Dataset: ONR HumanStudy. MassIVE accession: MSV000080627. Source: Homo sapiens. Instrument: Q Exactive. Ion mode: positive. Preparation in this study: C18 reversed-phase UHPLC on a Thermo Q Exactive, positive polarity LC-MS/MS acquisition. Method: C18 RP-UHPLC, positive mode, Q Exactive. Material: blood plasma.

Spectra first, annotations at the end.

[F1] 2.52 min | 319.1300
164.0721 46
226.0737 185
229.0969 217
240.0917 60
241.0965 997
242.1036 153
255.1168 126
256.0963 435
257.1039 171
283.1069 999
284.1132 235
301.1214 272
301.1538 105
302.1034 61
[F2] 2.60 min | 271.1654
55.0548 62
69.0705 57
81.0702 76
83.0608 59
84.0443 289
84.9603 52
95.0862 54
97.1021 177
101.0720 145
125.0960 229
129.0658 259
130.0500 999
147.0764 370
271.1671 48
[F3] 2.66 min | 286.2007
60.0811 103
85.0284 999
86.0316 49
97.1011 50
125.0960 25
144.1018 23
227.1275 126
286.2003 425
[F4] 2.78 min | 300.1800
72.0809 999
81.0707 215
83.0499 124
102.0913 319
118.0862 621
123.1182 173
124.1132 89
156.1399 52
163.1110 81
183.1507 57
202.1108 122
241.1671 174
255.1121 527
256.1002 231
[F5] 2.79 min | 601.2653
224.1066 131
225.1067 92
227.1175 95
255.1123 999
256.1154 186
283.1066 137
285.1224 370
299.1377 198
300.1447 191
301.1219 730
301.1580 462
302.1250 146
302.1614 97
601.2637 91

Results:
F1 (319.1300): Likely formula C16H18N2O5 ([M+H]+, ion C16H19N2O5+).
Candidates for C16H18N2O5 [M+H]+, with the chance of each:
0.19 C=CC1=C(C)C(=O)NC1(O)C=C1NC(=O)C(CCC(=O)O)=C1C
0.08 C=CC1=C(C)C(=O)NC1=CC1(O)NC(=O)C(CCC(=O)O)=C1C
0.06 C=CC1=C(C)C(O)(C=C2NC(=O)C(CCC(=O)O)=C2C)NC1=O
0.67 other
Assigned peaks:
226.0737 C13H10N2O2+•
229.0969 C13H13N2O2+
241.0965 C14H13N2O2+
242.1036 C11H16NO5+
256.0963 C15H14NO3+
257.1039 C15H15NO3+•
283.1069 C16H15N2O3+
302.1034 C16H16NO5+
F2 (271.1654): Likely formula C13H22N2O4 ([M+H]+, ion C13H23N2O4+). Likely class: Carboxylic acids and derivatives.
Assigned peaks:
55.0548 C4H7+
69.0705 C5H9+
81.0702 C6H9+
83.0608 C4H7N2+
84.0443 C4H6NO+
95.0862 C7H11+
97.1021 C7H13+
101.0720 C4H9N2O+
125.0960 C8H13O+
129.0658 C5H9N2O2+
130.0500 C5H8NO3+
147.0764 C5H11N2O3+
271.1671 C13H23N2O4+ precursor
F3 (286.2007): Composition C15H28NO4+; not identified further. Likely class: Fatty Acyls.
Assigned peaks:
60.0811 C3H10N+
85.0284 C4H5O2+
97.1011 C7H13+
227.1275 C12H19O4+
286.2003 C15H28NO4+ precursor
F4 (300.1800): Composition C15H26NO5+; not identified further.
Assigned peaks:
72.0809 C4H10N+
81.0707 C6H9+
83.0499 C5H7O+
102.0913 C5H12NO+
118.0862 C5H12NO2+
163.1110 C11H15O+
F5 (601.2653): Likely formula C33H36N4O7 ([M+H]+, ion C33H37N4O7+).
Assigned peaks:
224.1066 C15H14NO+
225.1067 C7H17N2O6+
227.1175 C14H15N2O+
255.1123 C15H15N2O2+
283.1066 C16H15N2O3+
285.1224 C16H17N2O3+
299.1377 C17H19N2O3+
300.1447 C14H22NO6+
301.1219 C21H17O2+
301.1580 C22H21O+
601.2637 C33H37N4O7+ precursor
